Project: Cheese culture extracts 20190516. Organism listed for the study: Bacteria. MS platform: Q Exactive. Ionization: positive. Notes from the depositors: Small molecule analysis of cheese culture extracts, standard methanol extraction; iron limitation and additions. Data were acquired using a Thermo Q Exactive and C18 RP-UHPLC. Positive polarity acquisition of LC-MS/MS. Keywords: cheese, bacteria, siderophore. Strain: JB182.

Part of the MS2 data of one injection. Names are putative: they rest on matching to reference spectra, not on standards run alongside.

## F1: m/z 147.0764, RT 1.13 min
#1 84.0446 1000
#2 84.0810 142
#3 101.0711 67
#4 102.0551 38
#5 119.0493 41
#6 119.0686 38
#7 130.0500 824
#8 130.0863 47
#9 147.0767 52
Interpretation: [M+H]+ of Glutamine (C5H10N2O3); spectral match. N=C(O)CCC(N)C(=O)O A positional isomer or stereoisomer could give the same spectrum. Belongs to Organic acids and derivatives > Carboxylic acids and derivatives.
Assigned peaks: 84.0446 C4H6NO+ | 101.0711 C4H9N2O+ | 102.0551 C4H8NO2+ | 130.0500 C5H8NO3+ | 147.0767 C5H11N2O3+ precursor

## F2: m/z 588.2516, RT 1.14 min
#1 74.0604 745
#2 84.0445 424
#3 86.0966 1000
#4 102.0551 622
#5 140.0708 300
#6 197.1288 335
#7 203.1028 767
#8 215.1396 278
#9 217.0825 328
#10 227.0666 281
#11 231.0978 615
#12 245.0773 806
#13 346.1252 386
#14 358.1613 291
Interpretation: Likely formula C24H37N5O12 ([M+H]+, ion C24H38N5O12+).
Assigned peaks: 74.0604 C3H8NO+ | 84.0445 C4H6NO+ | 86.0966 C5H12N+ | 102.0551 C4H8NO2+ | 140.0708 C7H10NO2+ | 197.1288 C10H17N2O2+ | 203.1028 C8H15N2O4+ | 215.1396 C10H19N2O3+ | 217.0825 C8H13N2O5+ | 227.0666 C9H11N2O5+ | 231.0978 C9H15N2O5+ | 245.0773 C9H13N2O6+ | 346.1252 C13H20N3O8+ | 358.1613 C15H24N3O7+

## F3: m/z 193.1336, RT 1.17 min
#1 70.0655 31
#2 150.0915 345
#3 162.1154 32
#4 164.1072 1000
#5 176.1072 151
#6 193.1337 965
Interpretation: Likely formula C11H16N2O ([M+H]+, ion C11H17N2O+).
Assigned peaks: 150.0915 C9H12NO+ | 164.1072 C10H14NO+ | 176.1072 C11H14NO+ | 193.1337 C11H17N2O+ precursor

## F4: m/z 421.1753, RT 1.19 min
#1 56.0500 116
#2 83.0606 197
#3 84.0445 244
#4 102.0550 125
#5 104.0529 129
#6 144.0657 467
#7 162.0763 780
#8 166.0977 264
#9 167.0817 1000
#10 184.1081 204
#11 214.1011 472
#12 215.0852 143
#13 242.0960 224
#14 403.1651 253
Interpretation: Likely formula C16H28N4O7S ([M+H]+, ion C16H29N4O7S+).
Structure candidates for C16H28N4O7S [M+H]+, most likely first: COC(=O)C(CCC(=O)O)NC(=O)C(CCSC)NC(=O)C(N)CCC(N)=O (in silico) (19%) | other (81%)
Assigned peaks: 56.0500 C3H6N+ | 83.0606 C4H7N2+ | 84.0445 C4H6NO+ | 102.0550 C4H8NO2+ | 104.0529 C4H10NS+ | 144.0657 C6H10NO3+ | 162.0763 C6H12NO4+ | 166.0977 C8H12N3O+ | 167.0817 C8H11N2O2+ | 184.1081 C8H14N3O2+ | 214.1011 C9H16N3OS+ | 215.0852 C9H15N2O2S+ | 242.0960 C10H16N3O2S+ | 403.1651 C16H27N4O6S+

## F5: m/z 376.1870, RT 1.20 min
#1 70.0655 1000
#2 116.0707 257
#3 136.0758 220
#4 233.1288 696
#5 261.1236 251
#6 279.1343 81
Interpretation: Likely formula C19H25N3O5 ([M+H]+, ion C19H26N3O5+).
Structure candidates for C19H25N3O5 [M+H]+, most likely first: Pro-Tyr-Pro, O=C(NC(Cc1ccc(O)cc1)C(=O)N1CCCC1C(=O)O)C1CCCN1 (46%) | Tyr-Pro-Pro, NC(Cc1ccc(O)cc1)C(=O)N1CCCC1C(=O)N1CCCC1C(=O)O (6%) | other (48%)
Assigned peaks: 70.0655 C4H8N+ | 116.0707 C5H10NO2+ | 136.0758 C8H10NO+ | 233.1288 C13H17N2O2+ | 261.1236 C14H17N2O3+ | 279.1343 C14H19N2O4+

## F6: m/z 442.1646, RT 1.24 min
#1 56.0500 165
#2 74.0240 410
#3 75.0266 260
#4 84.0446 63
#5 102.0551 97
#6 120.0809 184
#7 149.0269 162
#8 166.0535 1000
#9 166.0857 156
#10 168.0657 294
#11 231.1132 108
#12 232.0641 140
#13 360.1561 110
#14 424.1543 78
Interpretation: Likely formula C19H27N3O7S ([M+H]+, ion C19H28N3O7S+). Likely class: Carboxylic acids and derivatives.
Assigned peaks: 56.0500 C3H6N+ | 74.0240 C2H4NO2+ | 75.0266 C3H7S+ | 84.0446 C4H6NO+ | 102.0551 C4H8NO2+ | 120.0809 C8H10N+ | 149.0269 C5H9O3S+ | 166.0535 C5H12NO3S+ | 166.0857 C9H12NO2+ | 168.0657 C8H10NO3+ | 231.1132 C13H15N2O2+ | 232.0641 C9H14NO4S+ | 360.1561 C18H22N3O5+ | 424.1543 C19H26N3O6S+

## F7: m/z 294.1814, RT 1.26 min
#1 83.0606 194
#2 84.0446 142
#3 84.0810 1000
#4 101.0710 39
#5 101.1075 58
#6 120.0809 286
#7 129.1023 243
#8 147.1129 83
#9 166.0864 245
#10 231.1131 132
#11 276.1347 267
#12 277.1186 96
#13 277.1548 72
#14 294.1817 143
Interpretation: Composition C15H24N3O3+; not identified further. Likely class: Carboxylic acids and derivatives.
Assigned peaks: 83.0606 C4H7N2+ | 84.0446 C4H6NO+ | 84.0810 C5H10N+ | 101.1075 C5H13N2+ | 120.0809 C8H10N+ | 129.1023 C6H13N2O+ | 147.1129 C6H15N2O2+ | 166.0864 C9H12NO2+ | 231.1131 C13H15N2O2+ | 277.1548 C15H21N2O3+ | 294.1817 C15H24N3O3+ precursor

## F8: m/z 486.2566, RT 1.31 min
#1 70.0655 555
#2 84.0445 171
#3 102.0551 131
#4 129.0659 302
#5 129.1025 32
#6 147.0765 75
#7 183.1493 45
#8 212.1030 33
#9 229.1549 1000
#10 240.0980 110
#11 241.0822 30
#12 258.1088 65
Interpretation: Composition C21H36N5O8+; not identified further.
Assigned peaks: 70.0655 C4H8N+ | 84.0445 C4H6NO+ | 102.0551 C4H8NO2+ | 129.0659 C5H9N2O2+ | 147.0765 C5H11N2O3+ | 183.1493 C10H19N2O+ | 229.1549 C11H21N2O3+ | 240.0980 C10H14N3O4+ | 258.1088 C10H16N3O5+

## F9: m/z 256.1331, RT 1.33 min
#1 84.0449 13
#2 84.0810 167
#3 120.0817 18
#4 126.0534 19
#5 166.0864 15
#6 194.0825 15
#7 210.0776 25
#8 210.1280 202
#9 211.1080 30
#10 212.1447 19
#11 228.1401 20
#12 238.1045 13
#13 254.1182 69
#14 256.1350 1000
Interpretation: Composition C16H18NO2+; not identified further.
Assigned peaks: 84.0449 C4H6NO+ | 84.0810 C5H10N+ | 120.0817 C8H10N+ | 166.0864 C9H12NO2+ | 210.1280 C15H16N+ | 256.1350 C16H18NO2+ precursor

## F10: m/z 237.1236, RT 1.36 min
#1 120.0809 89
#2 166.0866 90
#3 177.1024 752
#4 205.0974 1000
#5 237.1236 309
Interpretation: Composition C12H17N2O3+; not identified further. Possibly formed in the source.
Assigned peaks: 120.0809 C8H10N+ | 166.0866 C9H12NO2+ | 177.1024 C10H13N2O+ | 205.0974 C11H13N2O2+ | 237.1236 C12H17N2O3+ precursor

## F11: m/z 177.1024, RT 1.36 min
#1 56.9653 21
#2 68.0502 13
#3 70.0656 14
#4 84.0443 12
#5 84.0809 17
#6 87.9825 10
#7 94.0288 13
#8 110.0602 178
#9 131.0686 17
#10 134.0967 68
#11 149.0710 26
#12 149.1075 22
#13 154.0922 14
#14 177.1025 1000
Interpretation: Likely formula C10H12N2O ([M+H]+, ion C10H13N2O+).
Assigned peaks: 68.0502 C4H6N+ | 70.0656 C4H8N+ | 84.0443 C4H6NO+ | 84.0809 C5H10N+ | 94.0288 C5H4NO+ | 110.0602 C6H8NO+ | 134.0967 C9H12N+ | 149.0710 C8H9N2O+ | 149.1075 C9H13N2+ | 177.1025 C10H13N2O+ precursor

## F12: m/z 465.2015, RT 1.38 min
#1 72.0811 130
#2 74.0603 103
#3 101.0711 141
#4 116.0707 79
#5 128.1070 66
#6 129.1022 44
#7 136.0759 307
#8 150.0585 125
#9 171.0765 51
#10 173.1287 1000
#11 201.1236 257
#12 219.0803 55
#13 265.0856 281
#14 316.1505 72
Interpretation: Likely formula C18H32N4O8S ([M+H]+, ion C18H33N4O8S+). Likely class: Polypeptides.
Structure candidates for C18H32N4O8S [M+H]+, most likely first: CSCCC(NC(=O)C(CC(=O)O)NC(=O)C(NC(=O)C(N)C(C)O)C(C)C)C(=O)O (in silico) (21%) | other (79%)
Assigned peaks: 72.0811 C4H10N+ | 74.0603 C3H8NO+ | 101.0711 C4H9N2O+ | 116.0707 C5H10NO2+ | 128.1070 C7H14NO+ | 129.1022 C6H13N2O+ | 136.0759 C8H10NO+ | 150.0585 C5H12NO2S+ | 171.0765 C7H11N2O3+ | 173.1287 C8H17N2O2+ | 201.1236 C9H17N2O3+ | 265.0856 C9H17N2O5S+ | 316.1505 C13H22N3O6+

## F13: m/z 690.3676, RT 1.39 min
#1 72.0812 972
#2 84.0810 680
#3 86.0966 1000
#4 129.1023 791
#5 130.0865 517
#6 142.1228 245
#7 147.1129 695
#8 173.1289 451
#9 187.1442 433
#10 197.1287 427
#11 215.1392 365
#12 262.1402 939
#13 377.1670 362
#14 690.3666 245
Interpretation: Likely formula C29H51N7O12 ([M+H]+, ion C29H52N7O12+).
Assigned peaks: 72.0812 C4H10N+ | 84.0810 C5H10N+ | 86.0966 C5H12N+ | 129.1023 C6H13N2O+ | 130.0865 C6H12NO2+ | 142.1228 C8H16NO+ | 147.1129 C6H15N2O2+ | 173.1289 C8H17N2O2+ | 187.1442 C9H19N2O2+ | 197.1287 C10H17N2O2+ | 215.1392 C10H19N2O3+ | 262.1402 C10H20N3O5+ | 690.3666 C29H52N7O12+ precursor

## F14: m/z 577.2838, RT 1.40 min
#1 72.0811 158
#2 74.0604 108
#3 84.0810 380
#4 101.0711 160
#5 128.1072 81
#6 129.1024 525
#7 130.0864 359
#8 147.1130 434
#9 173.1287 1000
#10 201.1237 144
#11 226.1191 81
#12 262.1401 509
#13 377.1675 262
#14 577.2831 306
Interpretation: Likely formula C23H40N6O11 ([M+H]+, ion C23H41N6O11+). Likely class: Carboxylic acids and derivatives.
Structure candidates for C23H40N6O11 [M+H]+, most likely first: CC(C)C(NC(=O)C(N)C(C)O)C(=O)NC(CC(=O)O)C(=O)NC(CC(=O)O)C(=O)NC(CCCCN)C(=O)O (in silico) (13%) | other (87%)
Assigned peaks: 72.0811 C4H10N+ | 74.0604 C3H8NO+ | 84.0810 C5H10N+ | 101.0711 C4H9N2O+ | 128.1072 C7H14NO+ | 129.1024 C6H13N2O+ | 130.0864 C6H12NO2+ | 147.1130 C6H15N2O2+ | 173.1287 C8H17N2O2+ | 201.1237 C9H17N2O3+ | 226.1191 C10H16N3O3+ | 262.1401 C10H20N3O5+ | 377.1675 C14H25N4O8+ | 577.2831 C23H41N6O11+ precursor

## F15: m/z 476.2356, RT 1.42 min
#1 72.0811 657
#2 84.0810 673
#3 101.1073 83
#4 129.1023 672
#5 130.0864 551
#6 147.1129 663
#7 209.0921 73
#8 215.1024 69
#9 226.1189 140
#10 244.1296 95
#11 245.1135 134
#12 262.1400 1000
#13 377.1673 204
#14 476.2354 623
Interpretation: Likely formula C19H33N5O9 ([M+H]+, ion C19H34N5O9+). Likely class: Polypeptides.
Structure candidates for C19H33N5O9 [M+H]+, most likely first: CC(C)C(N)C(=O)NC(CC(=O)O)C(=O)NC(CC(=O)O)C(=O)NC(CCCCN)C(=O)O (in silico) (19%) | other (81%)
Assigned peaks: 72.0811 C4H10N+ | 84.0810 C5H10N+ | 101.1073 C5H13N2+ | 129.1023 C6H13N2O+ | 130.0864 C6H12NO2+ | 147.1129 C6H15N2O2+ | 209.0921 C10H13N2O3+ | 215.1024 C9H15N2O4+ | 226.1189 C10H16N3O3+ | 244.1296 C10H18N3O4+ | 245.1135 C10H17N2O5+ | 262.1400 C10H20N3O5+ | 377.1673 C14H25N4O8+ | 476.2354 C19H34N5O9+ precursor

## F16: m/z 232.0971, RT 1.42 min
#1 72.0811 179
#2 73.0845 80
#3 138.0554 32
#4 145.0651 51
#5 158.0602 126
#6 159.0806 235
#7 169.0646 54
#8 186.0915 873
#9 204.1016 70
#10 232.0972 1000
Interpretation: Composition C13H14NO3+; not identified further.
Assigned peaks: 145.0651 C10H9O+ | 158.0602 C10H8NO+ | 159.0806 C11H11O+ | 169.0646 C12H9O+ | 186.0915 C12H12NO+ | 204.1016 C12H14NO2+ | 232.0972 C13H14NO3+ precursor

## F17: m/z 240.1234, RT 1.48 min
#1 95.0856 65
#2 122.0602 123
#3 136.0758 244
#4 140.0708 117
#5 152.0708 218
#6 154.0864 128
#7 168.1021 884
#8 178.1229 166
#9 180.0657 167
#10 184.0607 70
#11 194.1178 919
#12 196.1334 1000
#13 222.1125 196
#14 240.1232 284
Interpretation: Composition C12H18NO4+; not identified further.
Assigned peaks: 95.0856 C7H11+ | 122.0602 C7H8NO+ | 136.0758 C8H10NO+ | 140.0708 C7H10NO2+ | 152.0708 C8H10NO2+ | 154.0864 C8H12NO2+ | 168.1021 C9H14NO2+ | 178.1229 C11H16NO+ | 180.0657 C9H10NO3+ | 184.0607 C8H10NO4+ | 194.1178 C11H16NO2+ | 196.1334 C11H18NO2+ | 222.1125 C12H16NO3+ | 240.1232 C12H18NO4+ precursor

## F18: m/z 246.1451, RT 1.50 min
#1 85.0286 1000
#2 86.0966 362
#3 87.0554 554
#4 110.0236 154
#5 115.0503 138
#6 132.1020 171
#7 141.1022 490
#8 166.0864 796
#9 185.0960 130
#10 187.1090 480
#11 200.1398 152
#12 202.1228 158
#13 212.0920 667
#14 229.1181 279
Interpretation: Likely formula C10H19N3O4 ([M+H]+, ion C10H20N3O4+). Likely class: Carboxylic acids and derivatives.
Structure candidates for C10H19N3O4 [M+H]+, most likely first: Asparaginyl-Isoleucine, CCC(C)C(NC(=O)C(N)CC(N)=O)C(=O)O (18%) | Asn-Leu, CC(C)CC(NC(=O)C(N)CC(N)=O)C(=O)O (4%) | other (78%)
Assigned peaks: 85.0286 C4H5O2+ | 86.0966 C5H12N+ | 87.0554 C3H7N2O+ | 110.0236 C5H4NO2+ | 115.0503 C4H7N2O2+ | 132.1020 C6H14NO2+ | 141.1022 C7H13N2O+ | 166.0864 C9H12NO2+ | 200.1398 C9H18N3O2+ | 229.1181 C10H17N2O4+

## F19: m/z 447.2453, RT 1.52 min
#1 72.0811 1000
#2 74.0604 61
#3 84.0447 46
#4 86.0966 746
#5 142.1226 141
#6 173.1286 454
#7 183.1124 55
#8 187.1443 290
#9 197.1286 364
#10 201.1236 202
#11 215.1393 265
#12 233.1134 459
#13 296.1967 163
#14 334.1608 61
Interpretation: Likely formula C19H34N4O8 ([M+H]+, ion C19H35N4O8+). Likely class: Polypeptides.
Structure candidates for C19H34N4O8 [M+H]+, most likely first: CCC(C)C(N)C(=O)NC(C(=O)NC(C(=O)NC(CC(=O)O)C(=O)O)C(C)C)C(C)O (in silico) (14%) | other (86%)
Assigned peaks: 72.0811 C4H10N+ | 74.0604 C3H8NO+ | 84.0447 C4H6NO+ | 86.0966 C5H12N+ | 142.1226 C8H16NO+ | 173.1286 C8H17N2O2+ | 183.1124 C9H15N2O2+ | 187.1443 C9H19N2O2+ | 197.1286 C10H17N2O2+ | 201.1236 C9H17N2O3+ | 215.1393 C10H19N2O3+ | 233.1134 C9H17N2O5+ | 296.1967 C15H26N3O3+ | 334.1608 C13H24N3O7+

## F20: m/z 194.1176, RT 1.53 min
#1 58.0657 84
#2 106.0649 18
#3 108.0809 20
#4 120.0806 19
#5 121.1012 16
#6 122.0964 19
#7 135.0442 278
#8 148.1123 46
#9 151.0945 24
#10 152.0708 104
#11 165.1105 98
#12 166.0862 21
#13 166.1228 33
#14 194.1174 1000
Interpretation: Composition C11H16NO2+; not identified further.
Assigned peaks: 58.0657 C3H8N+ | 106.0649 C7H8N+ | 108.0809 C7H10N+ | 120.0806 C8H10N+ | 121.1012 C9H13+ | 122.0964 C8H12N+ | 135.0442 C8H7O2+ | 148.1123 C10H14N+ | 152.0708 C8H10NO2+ | 166.0862 C9H12NO2+ | 166.1228 C10H16NO+ | 194.1174 C11H16NO2+ precursor

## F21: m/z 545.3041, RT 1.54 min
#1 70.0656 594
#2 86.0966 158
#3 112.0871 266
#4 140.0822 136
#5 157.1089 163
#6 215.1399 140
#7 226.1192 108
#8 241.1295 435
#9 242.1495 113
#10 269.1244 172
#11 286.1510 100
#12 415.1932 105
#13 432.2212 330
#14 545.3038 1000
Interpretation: Likely formula C22H40N8O8 ([M+H]+, ion C22H41N8O8+). Likely class: Polypeptides.
Assigned peaks: 70.0656 C4H8N+ | 86.0966 C5H12N+ | 112.0871 C5H10N3+ | 140.0822 C6H10N3O+ | 157.1089 C6H13N4O+ | 215.1399 C10H19N2O3+ | 226.1192 C10H16N3O3+ | 242.1495 C11H20N3O3+ | 269.1244 C11H17N4O4+ | 286.1510 C11H20N5O4+ | 415.1932 C16H27N6O7+ | 432.2212 C16H30N7O7+ | 545.3038 C22H41N8O8+ precursor

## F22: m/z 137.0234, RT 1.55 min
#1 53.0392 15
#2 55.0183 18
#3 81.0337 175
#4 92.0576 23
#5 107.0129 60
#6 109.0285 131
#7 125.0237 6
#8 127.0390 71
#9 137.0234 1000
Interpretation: Composition C7H5O3+; not identified further.
Assigned peaks: 53.0392 C4H5+ | 55.0183 C3H3O+ | 81.0337 C5H5O+ | 109.0285 C6H5O2+ | 137.0234 C7H5O3+ precursor

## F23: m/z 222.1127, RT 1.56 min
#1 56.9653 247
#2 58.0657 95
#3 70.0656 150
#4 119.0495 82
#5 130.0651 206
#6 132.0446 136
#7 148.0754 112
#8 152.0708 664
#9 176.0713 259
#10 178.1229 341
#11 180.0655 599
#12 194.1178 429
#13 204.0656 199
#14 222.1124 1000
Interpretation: Composition C12H16NO3+; not identified further.
Assigned peaks: 58.0657 C3H8N+ | 70.0656 C4H8N+ | 119.0495 C8H7O+ | 130.0651 C9H8N+ | 132.0446 C8H6NO+ | 148.0754 C9H10NO+ | 152.0708 C8H10NO2+ | 176.0713 C10H10NO2+ | 178.1229 C11H16NO+ | 180.0655 C9H10NO3+ | 194.1178 C11H16NO2+ | 222.1124 C12H16NO3+ precursor

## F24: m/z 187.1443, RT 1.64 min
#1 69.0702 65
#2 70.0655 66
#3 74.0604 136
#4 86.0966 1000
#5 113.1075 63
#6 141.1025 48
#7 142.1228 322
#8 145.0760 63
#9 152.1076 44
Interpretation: Composition C9H19N2O2+; not identified further. Likely class: Carboxylic acids and derivatives.
Assigned peaks: 69.0702 C5H9+ | 70.0655 C4H8N+ | 74.0604 C3H8NO+ | 86.0966 C5H12N+ | 113.1075 C6H13N2+ | 141.1025 C7H13N2O+ | 142.1228 C8H16NO+ | 152.1076 C9H14NO+

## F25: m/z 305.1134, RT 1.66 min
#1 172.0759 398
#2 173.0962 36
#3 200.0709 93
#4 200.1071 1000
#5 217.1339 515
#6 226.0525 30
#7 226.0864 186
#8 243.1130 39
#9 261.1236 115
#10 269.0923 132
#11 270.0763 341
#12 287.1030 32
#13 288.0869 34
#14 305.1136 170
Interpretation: Composition C15H17N2O5+; not identified further.
Assigned peaks: 172.0759 C11H10NO+ | 200.0709 C12H10NO2+ | 200.1071 C13H14NO+ | 217.1339 C13H17N2O+ | 226.0864 C14H12NO2+ | 261.1236 C14H17N2O3+ | 269.0923 C15H13N2O3+ | 270.0763 C15H12NO4+ | 305.1136 C15H17N2O5+ precursor

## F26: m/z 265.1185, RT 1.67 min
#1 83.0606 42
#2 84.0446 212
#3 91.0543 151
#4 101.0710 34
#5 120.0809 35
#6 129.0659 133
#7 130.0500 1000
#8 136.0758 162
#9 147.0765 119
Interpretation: Neutral formula C13H16N2O4 ([M+H]+); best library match Phenylacetylglutamine, SMILES OC(=O)C(CCC(=N)O)N=C(O)Cc1ccccc1. Belongs to Organic acids and derivatives / Carboxylic acids and derivatives.
Assigned peaks: 83.0606 C4H7N2+ | 84.0446 C4H6NO+ | 91.0543 C7H7+ benzyl/tropylium | 101.0710 C4H9N2O+ | 129.0659 C5H9N2O2+ | 130.0500 C5H8NO3+ | 136.0758 C8H10NO+ | 147.0765 C5H11N2O3+

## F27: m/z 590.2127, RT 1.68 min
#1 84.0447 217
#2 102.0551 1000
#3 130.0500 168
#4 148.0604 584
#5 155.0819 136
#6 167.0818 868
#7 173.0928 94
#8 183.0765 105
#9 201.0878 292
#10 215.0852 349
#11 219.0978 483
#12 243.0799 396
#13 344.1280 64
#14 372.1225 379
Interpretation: Likely formula C23H35N5O11S ([M+H]+, ion C23H36N5O11S+). Likely class: Polypeptides.
Structure candidates for C23H35N5O11S [M+H]+, most likely first: CSCCC(NC(=O)C1CCC(=O)N1)C(=O)NC(CCC(=O)O)C(=O)NC(C)C(=O)NC(CCC(=O)O)C(=O)O (in silico) (23%) | other (77%)
Assigned peaks: 84.0447 C4H6NO+ | 102.0551 C4H8NO2+ | 130.0500 C5H8NO3+ | 148.0604 C5H10NO4+ | 155.0819 C7H11N2O2+ | 167.0818 C8H11N2O2+ | 173.0928 C7H13N2O3+ | 183.0765 C8H11N2O3+ | 201.0878 C8H13N2O4+ | 219.0978 C8H15N2O5+ | 372.1225 C15H22N3O6S+

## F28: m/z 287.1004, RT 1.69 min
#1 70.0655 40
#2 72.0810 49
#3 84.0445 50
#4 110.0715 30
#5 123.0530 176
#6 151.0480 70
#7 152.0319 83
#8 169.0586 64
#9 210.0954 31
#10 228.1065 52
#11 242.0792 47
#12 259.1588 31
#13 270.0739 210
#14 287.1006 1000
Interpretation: C13H16N2O4, seen as [M+Na]+; assigned to Phenylacetylglutamine, NC(=O)CCC(NC(=O)Cc1ccccc1)C(=O)O. Likely class: Carboxylic acids and derivatives.
Structure candidates for C13H16N2O4 [M+Na]+, most likely first: Phenylacetylglutamine, NC(=O)CCC(NC(=O)Cc1ccccc1)C(=O)O (100%) | other (0%)
Assigned peaks: 70.0655 C4H8N+ | 72.0810 C4H10N+ | 84.0445 C4H6NO+ | 123.0530 C4H8N2NaO+ | 151.0480 C5H8N2NaO2+ | 152.0319 C5H7NNaO3+ | 169.0586 C5H10N2NaO3+ | 242.0792 C12H13NNaO3+ | 270.0739 C13H13NNaO4+ | 287.1006 C13H16N2NaO4+ precursor

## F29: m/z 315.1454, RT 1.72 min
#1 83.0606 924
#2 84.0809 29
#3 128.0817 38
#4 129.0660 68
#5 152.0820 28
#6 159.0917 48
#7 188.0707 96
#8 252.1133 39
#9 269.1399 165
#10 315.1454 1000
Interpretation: Composition C16H19N4O3+; not identified further. Likely class: Carboxylic acids and derivatives.
Assigned peaks: 83.0606 C4H7N2+ | 128.0817 C5H10N3O+ | 129.0660 C5H9N2O2+ | 159.0917 C10H11N2+ | 188.0707 C11H10NO2+ | 252.1133 C15H14N3O+ | 269.1399 C15H17N4O+ | 315.1454 C16H19N4O3+ precursor

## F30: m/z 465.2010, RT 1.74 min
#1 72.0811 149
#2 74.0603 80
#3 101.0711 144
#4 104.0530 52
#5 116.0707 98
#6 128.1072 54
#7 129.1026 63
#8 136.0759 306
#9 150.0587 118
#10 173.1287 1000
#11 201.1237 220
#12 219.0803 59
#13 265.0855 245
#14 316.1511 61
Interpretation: Likely formula C18H32N4O8S ([M+H]+, ion C18H33N4O8S+). Likely class: Polypeptides.
Structure candidates for C18H32N4O8S [M+H]+, most likely first: CSCCC(NC(=O)C(CC(=O)O)NC(=O)C(NC(=O)C(N)C(C)O)C(C)C)C(=O)O (in silico) (21%) | other (79%)
Assigned peaks: 72.0811 C4H10N+ | 74.0603 C3H8NO+ | 101.0711 C4H9N2O+ | 104.0530 C4H10NS+ | 116.0707 C5H10NO2+ | 128.1072 C7H14NO+ | 129.1026 C6H13N2O+ | 136.0759 C8H10NO+ | 150.0587 C5H12NO2S+ | 173.1287 C8H17N2O2+ | 201.1237 C9H17N2O3+ | 265.0855 C9H17N2O5S+ | 316.1511 C13H22N3O6+

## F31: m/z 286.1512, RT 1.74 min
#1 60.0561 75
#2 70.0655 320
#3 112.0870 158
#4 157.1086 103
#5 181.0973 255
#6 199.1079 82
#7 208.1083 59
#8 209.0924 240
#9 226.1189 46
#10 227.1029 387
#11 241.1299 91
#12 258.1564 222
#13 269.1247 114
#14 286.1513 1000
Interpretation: Composition C11H20N5O4+; not identified further. Likely class: Carboxylic acids and derivatives.
Structure candidates for C11H19N5O4 [M+H]+, most likely first: cyclo(L-arginyl-glutamyl), N=C(N)NCCCC1NC(=O)C(CCC(=O)O)NC1=O (34%) | NC(N)=NCCCC(NC(=O)C1CCC(=O)N1)C(=O)O (4%) | CC1OC(=O)C(CCCNC(=N)N)NC(=O)CNC1=O (in silico) (3%) | other (59%)
Assigned peaks: 70.0655 C4H8N+ | 112.0870 C5H10N3+ | 157.1086 C6H13N4O+ | 181.0973 C9H13N2O2+ | 199.1079 C9H15N2O3+ | 208.1083 C10H14N3O2+ | 209.0924 C10H13N2O3+ | 226.1189 C10H16N3O3+ | 227.1029 C10H15N2O4+ | 241.1299 C10H17N4O3+ | 258.1564 C10H20N5O3+ | 269.1247 C11H17N4O4+ | 286.1513 C11H20N5O4+ precursor

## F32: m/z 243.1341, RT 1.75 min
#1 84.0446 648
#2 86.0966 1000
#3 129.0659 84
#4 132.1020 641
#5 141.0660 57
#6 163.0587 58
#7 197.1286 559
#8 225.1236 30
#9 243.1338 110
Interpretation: Likely formula C11H18N2O4 ([M+H]+, ion C11H19N2O4+). Likely class: Carboxylic acids and derivatives.
Structure candidates for C11H18N2O4 [M+H]+, most likely first: 3-(5-butan-2-yl-3,6-dioxopiperazin-2-yl)propanoic acid, CCC(C)C1NC(=O)C(CCC(=O)O)NC1=O (4%) | PyroglutamylIsoleucine, CCC(C)C(NC(=O)C1CCC(=O)N1)C(=O)O (4%) | Pyroglutamylleucine, CC(C)CC(NC(=O)C1CCC(=O)N1)C(=O)O (4%) | other (88%)
Assigned peaks: 84.0446 C4H6NO+ | 86.0966 C5H12N+ | 129.0659 C5H9N2O2+ | 132.1020 C6H14NO2+ | 141.0660 C6H9N2O2+ | 197.1286 C10H17N2O2+ | 243.1338 C11H19N2O4+ precursor

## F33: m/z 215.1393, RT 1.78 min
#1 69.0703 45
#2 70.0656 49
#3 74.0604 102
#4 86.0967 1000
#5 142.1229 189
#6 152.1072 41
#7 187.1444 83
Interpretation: Composition C10H19N2O3+; not identified further. Likely class: Carboxylic acids and derivatives.
Assigned peaks: 69.0703 C5H9+ | 70.0656 C4H8N+ | 74.0604 C3H8NO+ | 86.0967 C5H12N+ | 142.1229 C8H16NO+ | 152.1072 C9H14NO+ | 187.1444 C9H19N2O2+
